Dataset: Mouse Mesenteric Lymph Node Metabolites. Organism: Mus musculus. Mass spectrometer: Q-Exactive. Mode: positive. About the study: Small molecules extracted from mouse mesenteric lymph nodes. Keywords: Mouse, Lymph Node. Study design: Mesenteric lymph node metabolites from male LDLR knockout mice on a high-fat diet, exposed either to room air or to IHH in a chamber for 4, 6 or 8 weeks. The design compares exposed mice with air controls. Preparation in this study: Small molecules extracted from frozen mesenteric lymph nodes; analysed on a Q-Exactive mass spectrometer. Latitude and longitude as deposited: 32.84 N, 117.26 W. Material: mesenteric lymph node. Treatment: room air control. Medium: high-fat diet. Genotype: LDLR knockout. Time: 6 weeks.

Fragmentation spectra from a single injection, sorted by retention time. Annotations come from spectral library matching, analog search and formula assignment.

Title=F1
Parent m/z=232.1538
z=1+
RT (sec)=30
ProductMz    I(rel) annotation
   60.081       115 C3H10N+
   70.066        11
   71.050        10  C4H7O+
   72.082        40
   74.061        25
   84.045        10
   85.028       999 C4H5O2+
   86.033        61
   86.097        45
   88.022        13
   88.076        18
  118.087        10
  144.104        29
  173.081       177 C8H13O4+ (C3H9N lost)
  174.086        17
  187.146        11
  193.006        11
  194.943        11
  200.106        15
  208.960        17
  208.978        27
  210.952        14
  211.014        94
  226.970        11
  226.990        46
  229.027        17
  232.154       345 precursor
$$$$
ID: CAR 4:0, C11H21NO4, [M+H]+ (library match). Branching and the place of the chain on the backbone are not determined.

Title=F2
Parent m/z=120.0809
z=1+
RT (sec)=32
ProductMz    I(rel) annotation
   56.050        47 C3H6N+ (C5H4 lost)
   56.965        10
   72.937         8
   74.060        95
   79.054         6
   90.948         6
   91.054        23 C7H7+ (CH3N lost)
   93.070        82 C7H9+ (HCN lost)
   94.073         6
   95.049        11
   97.008        13
  102.055        29
  102.091        10
  103.054       225 C8H7+ (NH3 lost)
  104.057        21
  113.964        26
  118.065         6
  120.081       999 precursor
$$$$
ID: Ion formula C8H10N+; adduct and structure open.

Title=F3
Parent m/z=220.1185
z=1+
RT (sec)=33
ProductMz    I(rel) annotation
   57.070        29   C4H9+
   59.050        30  C3H7O+
   69.070        38   C5H9+
   72.045        71 C3H6NO+
   85.065        67  C5H9O+
   86.096        38 C5H12N+
   90.055       999 C3H8NO2+
   91.059        36
   95.049        41  C6H7O+
   98.024        59 C4H4NO2+
  103.075        84 C5H11O2+
  104.107       380
  116.034       136 C4H6NO3+
  124.076       113 C7H10NO+ (C2H8O4 lost)
  142.086        65 C7H12NO2+ (C2H6O3 lost)
  160.097        25 C7H14NO3+ (C2H4O2 lost)
  166.087        31 C9H12NO2+ (3 H2O lost)
  172.953        27
  174.113        35 C8H16NO3+ (CH2O2 lost)
  175.086        47
  184.097       211 C9H14NO3+ (2 H2O lost)
  185.101        33
  195.937        27
  197.952       263
  202.108       305 C9H16NO4+ (H2O lost)
  203.112        44
  215.963       157
  220.118       309 precursor
$$$$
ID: C9H17NO5, [M+H]+: pantothenic acid or an isomer (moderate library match). CC(C)(CO)C(O)C(=O)NCCC(=O)O

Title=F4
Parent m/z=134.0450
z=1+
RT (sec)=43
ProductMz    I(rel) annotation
   59.050        12
   74.024       999 C2H4NO2+ (C2H4O2 lost)
   75.027        23
   88.022       110
   88.039       708 C3H6NO2+ (CH2O2 lost)
   89.043        28
   92.900        10
  102.091        52
  116.034        92 C4H6NO3+ (H2O lost)
  134.045        55 precursor
$$$$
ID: [M+H]+ of C4H7NO4: Aspartic acid, NC(CC(=O)O)C(=O)O.
Ranked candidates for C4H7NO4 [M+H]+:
  Aspartic acid, NC(CC(=O)O)C(=O)O (0.96)
  not listed (0.04)

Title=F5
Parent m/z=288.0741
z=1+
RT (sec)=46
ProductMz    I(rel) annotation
   72.081        15
   85.029       122
   86.097        22
   97.028       162 C5H5O2+
   99.045        16 C5H7O2+
  103.040        18
  108.012        33 C2H6NO2S+
  109.029        18 C6H5O2+
  120.012        17 C3H6NO2S+
  120.968        19
  123.126        16
  126.022       999 C2H8NO3S+
  127.040        34
  128.019        18
  131.083        17
  138.022       262 C3H8NO3S+
  143.119        22
  164.010        34
  168.033       338 C4H10NO4S+
  169.988        19
  180.035        18
  181.981        17
  192.034        17
  199.993        26
  204.034        43
  234.047        59
  252.053       228 C8H14NO6S+ (2 H2O lost)
  270.068       128
$$$$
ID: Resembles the [M+H]+ spectrum of a known compound (O=S(=O)(O)CCNCC(O)C(O)C(O)CO, m/z 260.0798); the precursor differs by +CO. Likely C8H17NO8S, observed as [M+H]+. The scaffold is a hypothesis.

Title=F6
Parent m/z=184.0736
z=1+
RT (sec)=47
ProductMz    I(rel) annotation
   60.081        91 C3H10N+ protonated trimethylamine
   71.074        13
   72.937        22
   84.960        26
   86.096       489 C5H12N+ (H3PO4 lost)
   87.101        31
   90.949        13
   98.984        19 H4O4P+ (C5H11N lost)
  101.950         7
  104.108        18
  113.964       143
  114.958        39
  114.967        20
  115.964        27
  116.972        33
  117.980        77
  125.000       339 C2H6O4P+ (C3H9N lost)
  125.022         9
  126.004         7
  131.975        91
  132.968        20
  132.979        15
  133.976        13
  141.959        22
  159.971        34
  160.974        14
  161.972        27
  184.074       999 precursor
$$$$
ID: [M+H]+, C5H14NO4P, C[N+](C)(C)CCOP(=O)([O-])O, Phosphocholine [level 2]

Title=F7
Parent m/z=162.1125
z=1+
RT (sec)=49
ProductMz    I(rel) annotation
   56.965         6
   57.034         8
   60.081       194 C3H10N+
   80.945        23
   82.066        13 C5H8N+ (C2H8O3 lost)
   84.044        32 C4H6NO+ (C3H10O2 lost)
   84.961        13
   85.029        59 C4H5O2+ (C3H11NO lost)
   98.060        55 C5H8NO+ (C2H8O2 lost)
   98.956         8
  100.077         9
  102.091        64 C5H12NO+ (C2H4O2 lost)
  103.039       272 C4H7O3+ (C3H9N lost)
  104.043        14
  116.071        37 C5H10NO2+ (C2H6O lost)
  116.966        81
  117.056        10
  120.966        24
  128.071        26 C6H10NO2+ (CH6O lost)
  130.052        12
  138.988        11
  139.982       176
  140.032         9
  140.984        11
  144.066        20
  162.112       999 precursor
$$$$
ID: Ion formula C7H16NO3+; adduct and structure open.

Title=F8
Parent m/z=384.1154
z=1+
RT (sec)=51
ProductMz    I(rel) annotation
  136.062        79 C5H6N5+ protonated adenine
  162.077        93 C7H8N5+
  188.057        52 C8H6N5O+
  192.052        45 C7H6N5O2+
  206.068        67 C8H8N5O2+
  234.062        98
  252.036        33
  252.048        49
  252.072       999 C9H10N5O4+
  253.075       144
  384.115       143 precursor
$$$$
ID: [M+H]+ of S-N6-succinyladenosine (C14H17N5O8); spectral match. O=C(O)CC(Nc1ncnc2c1ncn2C1OC(CO)C(O)C1O)C(=O)O

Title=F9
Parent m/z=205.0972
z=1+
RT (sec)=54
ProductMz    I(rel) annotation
   85.029        12
  116.054        12
  118.065        66 C8H8N+ (C3H5NO2 lost)
  132.081        45 C9H10N+ (C2H3NO2 lost)
  144.081       123 C10H10N+ (CH3NO2 lost)
  146.029        11
  146.060       699 C9H8NO+ (C2H5NO lost)
  146.983        11
  147.064        78
  159.092        84 C10H11N2+ (CH2O2 lost)
  170.060        41 C11H8NO+ (H2O + NH3 lost)
  181.980        46
  188.047        33
  188.071       999 C11H10NO2+ (NH3 lost)
  189.074       166
  199.990       115
$$$$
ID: C11H12N2O2, seen as [M+H]+. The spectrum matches Tryptophan, NC(Cc1c[nH]c2ccccc12)C(=O)O (MSI level 2). Could also be O=C(O)CNCc1c[nH]c2ccccc12.

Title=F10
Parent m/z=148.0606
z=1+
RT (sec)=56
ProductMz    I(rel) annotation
   56.050        29 C3H6N+ (C2H4O4 lost)
   67.935        16
   84.044       999 C4H6NO+ (CH2O2 + H2O lost)
   84.081        37
   85.029        17 C4H5O2+ (CH5NO2 lost)
   85.048        50
   88.040        15
   97.009        13
   99.004        14
  102.055       310 C4H8NO2+ (CH2O2 lost)
  103.059        18
  104.053        16
  105.963        17
  107.952        12
  122.019        65
  124.017        16
  125.961        18
  126.972        19
  130.050       294 C5H8NO3+ (H2O lost)
  130.086        18
  131.054        22
  132.005        13
  140.953        12
  144.984        11
  148.061        53 precursor
$$$$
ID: Neutral formula C5H9NO4 ([M+H]+); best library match glutamic acid, SMILES NC(CCC(=O)O)C(=O)O.

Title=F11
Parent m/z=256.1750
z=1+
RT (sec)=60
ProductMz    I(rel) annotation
   57.044        25
   57.071       122   C4H9+
   71.086        39
   84.960        37
   86.097        47
   87.045        33
   89.060       962 C4H9O2+
   90.064        33
  104.107       999
  109.102        41
  112.051       120
  117.094        36
  119.016        35
  120.983        34
  125.001        40
  128.860        32
  133.086       610 C6H13O3+
  140.070       131
  149.135        36
  174.011        68
  184.076        47
  204.934        36
  232.930        61
  234.951       332
  239.149       562 C10H23O6+ (NH3 lost)
  240.155        60
  250.941        41
$$$$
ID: Ion formula C10H26NO6+; adduct and structure open.

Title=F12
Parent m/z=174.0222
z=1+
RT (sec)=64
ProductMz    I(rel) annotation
   56.966        28
   60.056        31
   70.066        47  C4H8N+
   84.960        38
   86.006       999 C3H4NS+ (C3H4O3 lost)
   88.022        32
   97.008        94
   99.004        28
  100.992        45
  106.992       169
  111.046        34
  116.072        32
  122.021       291
  125.003       457
  126.956        26
  128.017       990 C5H6NOS+ (CH2O2 lost)
  129.021        57
  130.034        39
  132.012       445 C4H6NO2S+ (C2H2O lost)
  133.928        29
  149.942       123
  150.014       455
  151.940       185
  158.005       151
  158.093        24
  165.009        39
  171.995        44
  174.022       606 precursor
$$$$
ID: Ion C6H8NO3S+, likely [M+H]+ of C6H7NO3S; structure open.
Ranked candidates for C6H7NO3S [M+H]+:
  CC(=O)C1=NC(C(=O)O)CS1 (in silico) (0.17)
  7-oxo-4-thia-1-azabicyclo[3.2.0]heptane-2-carboxylic acid, O=C(O)C1CSC2CC(=O)N21 (0.11)
  7-oxo-4-thia-1-azabicyclo[3.2.0]heptane-3-carboxylic acid, O=C(O)C1CN2C(=O)CC2S1 (0.04)
  not listed (0.68)

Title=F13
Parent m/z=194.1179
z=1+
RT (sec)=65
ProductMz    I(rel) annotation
   58.066       159  C3H8N+
   83.050         8
   83.931         7
   89.061        24
   93.071        10
  107.050        23
  109.960         9
  113.965        10
  126.973        11
  131.952        11
  135.044       500 C8H7O2+ (C3H9N lost)
  136.049        66
  136.933         6
  141.973        26
  142.980        23
  149.061         7
  149.964        25
  154.933         6
  154.944        30
  167.974         9
  170.916        30
  170.976        30
  172.953       190
  172.980        23
  188.925       133
  190.928         6
  190.964        84
  194.118       999 precursor
$$$$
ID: Ion formula C11H16NO2+; adduct and structure open.

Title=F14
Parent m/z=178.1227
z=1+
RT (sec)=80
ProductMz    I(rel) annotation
   56.966         6
   58.066       205  C3H8N+
   59.074        20
   84.939         5
   88.022        37
   91.054       116 C7H7+ (C4H9NO lost)
  111.904         5
  118.088         9
  119.049       455 C8H7O+ (C3H9N lost)
  120.052        46
  120.082        24
  121.066        12
  126.974         7
  131.975        11
  132.960         6
  132.970         5
  136.932         6
  149.013         6
  154.942        51
  155.975        62
  156.977         9
  160.077         6
  172.953       228
  174.985       109
  178.123       999 precursor
$$$$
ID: Ion formula C11H16NO+; adduct and structure open.
Ranked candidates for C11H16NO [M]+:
  (2-formylphenyl)methyl-trimethylazanium, C[N+](C)(C)Cc1ccccc1C=O (0.28)
  (3-formylphenyl)methyl-trimethylazanium, C[N+](C)(C)Cc1cccc(C=O)c1 (0.22)
  trimethyl(phenacyl)azanium, C[N+](C)(C)CC(=O)c1ccccc1 (0.10)
  not listed (0.40)

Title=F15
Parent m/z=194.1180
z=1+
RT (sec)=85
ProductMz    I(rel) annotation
   58.066       170  C3H8N+
   59.074         6
   89.060        21
   93.071         9
  107.050        26
  109.960        10
  123.043         7
  125.965         6
  126.973         7
  135.044       570 C8H7O2+ (C3H9N lost)
  136.049        51
  141.972        10
  142.980         9
  149.964        26
  154.943        23
  170.915        10
  170.975        17
  172.953       106
  172.979         8
  188.910         9
  188.925        69
  190.964        48
  194.118       999 precursor
$$$$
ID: Ion formula C11H16NO2+; adduct and structure open.
Ranked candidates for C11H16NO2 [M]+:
  (4-carboxyphenyl)methyl-trimethylazanium, C[N+](C)(C)Cc1ccc(C(=O)O)cc1 (0.15)
  C[N+](C)(C)CC(=O)c1ccc(O)cc1 (in silico) (0.07)
  not listed (0.78)

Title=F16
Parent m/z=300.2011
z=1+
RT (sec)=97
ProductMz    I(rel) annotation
   70.066        51
   86.097        49
   89.060       999 C4H9O2+
   90.064        43
  107.071        12
  133.086       572 C6H13O3+
  134.091        59
  136.063        19
  177.113       162
  178.117        16
  195.126        20
  239.152        19
  283.174       364 C12H27O7+ (NH3 lost)
  284.178        76
$$$$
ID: [M+NH4]+ of C12H26O7: Hexaethylene glycol, OCCOCCOCCOCCOCCOCCO.
Ranked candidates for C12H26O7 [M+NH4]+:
  Hexaethylene glycol, OCCOCCOCCOCCOCCOCCO (0.93)
  not listed (0.07)

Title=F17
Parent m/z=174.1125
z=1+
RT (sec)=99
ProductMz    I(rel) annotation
   55.055        91   C4H7+
   69.071       167   C5H9+
   70.066        64  C4H8N+
   83.086       333 C6H11+ (C2H5NO3 lost)
   84.960        55
   86.097        52 C5H12N+ (C3H4O3 lost)
   88.022        61
   95.086        56 C7H11+ (CH5NO3 lost)
   97.009       205
  106.993       246
  110.097        58 C7H12N+ (CH2O2 + H2O lost)
  111.081       528 C7H11O+ (CH5NO2 lost)
  122.020       293
  125.003       871
  126.958        53
  128.107       403 C7H14NO+ (CH2O2 lost)
  129.071        59
  130.034        83
  138.093        63
  139.076       999 C8H11O2+ (H2O + NH3 lost)
  140.080        73
  150.014       437
  151.940       340
  156.102       691 C8H14NO2+ (H2O lost)
  157.088        83
  157.107        76
  158.005       178
  174.113       504 precursor
$$$$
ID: Ion formula C8H16NO3+; adduct and structure open.

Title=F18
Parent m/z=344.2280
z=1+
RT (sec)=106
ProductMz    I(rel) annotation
   69.961        20
   70.066        47
   72.082        33
   86.097        49
   89.060       999 C4H9O2+
   90.064        32
  117.095        21
  133.086       623 C6H13O3+
  134.091        38
  177.112       155 C8H17O4+
  196.822        20
  327.201       301 C14H31O8+ (NH3 lost)
  328.208        34
$$$$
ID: [M+NH4]+ of C14H30O8: heptaethylene glycol, OCCOCCOCCOCCOCCOCCOCCO.
Ranked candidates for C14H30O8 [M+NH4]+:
  heptaethylene glycol, OCCOCCOCCOCCOCCOCCOCCO (0.95)
  not listed (0.05)

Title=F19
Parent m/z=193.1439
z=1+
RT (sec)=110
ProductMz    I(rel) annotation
   57.034        50  C3H5O+
   58.066       177
   59.050       999  C3H7O+
   60.053        36
   84.960        11
   91.054        11
  107.049        24
  107.960        22
  109.959        13
  117.091        27
  135.044       587
  136.048        29
  142.978        11
  170.973        30
  188.924        48
$$$$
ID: Ion C9H21O4+, likely [M+H]+ of C9H20O4; structure open.
Ranked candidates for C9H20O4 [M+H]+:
  2-[2-(2-hydroxypropoxy)propoxy]propan-1-ol, CC(O)COC(C)COC(C)CO (0.34)
  3-[3-(3-hydroxypropoxy)propoxy]propan-1-ol, OCCCOCCCOCCCO (0.28)
  1-[2-(2-hydroxypropoxy)propoxy]propan-2-ol, CC(O)COCC(C)OCC(C)O (0.05)
  not listed (0.33)

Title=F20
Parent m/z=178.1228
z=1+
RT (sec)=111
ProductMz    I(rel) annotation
   56.965         7
   58.066       198  C3H8N+
   59.074        15
   76.022         5
   84.081         6
   84.960         5
   88.022        43
   90.019         5
   91.054       129 C7H7+ (C4H9NO lost)
   94.066         6
  102.949         6
  119.049       476 C8H7O+ (C3H9N lost)
  119.087         5
  120.053        45
  121.066        19
  131.976         7
  132.961         8
  134.060         5
  136.932         8
  141.960         7
  154.943        26
  155.975        47
  172.953       128
  174.985       115
  178.123       999 precursor
$$$$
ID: Ion formula C11H16NO+; adduct and structure open. Likely class: Benzene and substituted derivatives.
Ranked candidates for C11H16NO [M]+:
  (2-formylphenyl)methyl-trimethylazanium, C[N+](C)(C)Cc1ccccc1C=O (0.28)
  (3-formylphenyl)methyl-trimethylazanium, C[N+](C)(C)Cc1cccc(C=O)c1 (0.22)
  trimethyl(phenacyl)azanium, C[N+](C)(C)CC(=O)c1ccccc1 (0.10)
  not listed (0.40)

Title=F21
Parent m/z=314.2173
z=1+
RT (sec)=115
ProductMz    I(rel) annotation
   59.050        91  C3H7O+
   70.066        65
   86.097        81
   87.045        73 C4H7O2+
   89.060       999 C4H9O2+
   90.064        31
  101.942        14
  103.076        31
  107.072        25
  111.089        17
  133.086       718 C6H13O3+
  134.091        28
  147.103        30
  177.115        85
  191.129        31
  195.125        54
  221.141        33
  232.931        23
  239.151        57
  297.190       263 C13H29O7+ (NH3 lost)
  298.198        28
  301.117        16
$$$$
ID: Ion C13H32NO7+, likely [M+NH4]+ of C13H28O7; structure open.
Ranked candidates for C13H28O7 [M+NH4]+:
  hexaethylene glycol monomethyl ether, COCCOCCOCCOCCOCCOCCO (0.30)
  OCCCOCCOCCOCCOCCOCCO (0.25)
  CC(O)COCCOCCOCCOCCOCCO (0.07)
  not listed (0.38)

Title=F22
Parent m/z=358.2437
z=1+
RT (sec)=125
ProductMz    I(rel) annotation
   59.050        51  C3H7O+
   60.045        13
   70.066        20
   72.082        13
   84.082        14
   86.097        24
   87.045        59 C4H7O2+
   89.060       999 C4H9O2+
   90.064        62
  103.076        16
  107.072        22
  129.104        26
  131.072        21
  133.086       513 C6H13O3+
  134.091        25
  147.103        26
  177.112       165 C8H17O4+
  178.118        22
  191.130        13
  221.141        13
  283.180        25
  341.217       155 C15H33O8+ (NH3 lost)
  342.226        22
$$$$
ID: Ion C15H36NO8+, likely [M+NH4]+ of C15H32O8; structure open.
Ranked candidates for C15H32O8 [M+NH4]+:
  COCCOCCOCCOCCOCCOCCOCCO (0.30)
  OCCCOCCOCCOCCOCCOCCOCCO (0.19)
  CC(O)COCCOCCOCCOCCOCCOCCO (0.17)
  CC(CO)OCCOCCOCCOCCOCCOCCO (in silico) (0.03)
  not listed (0.31)
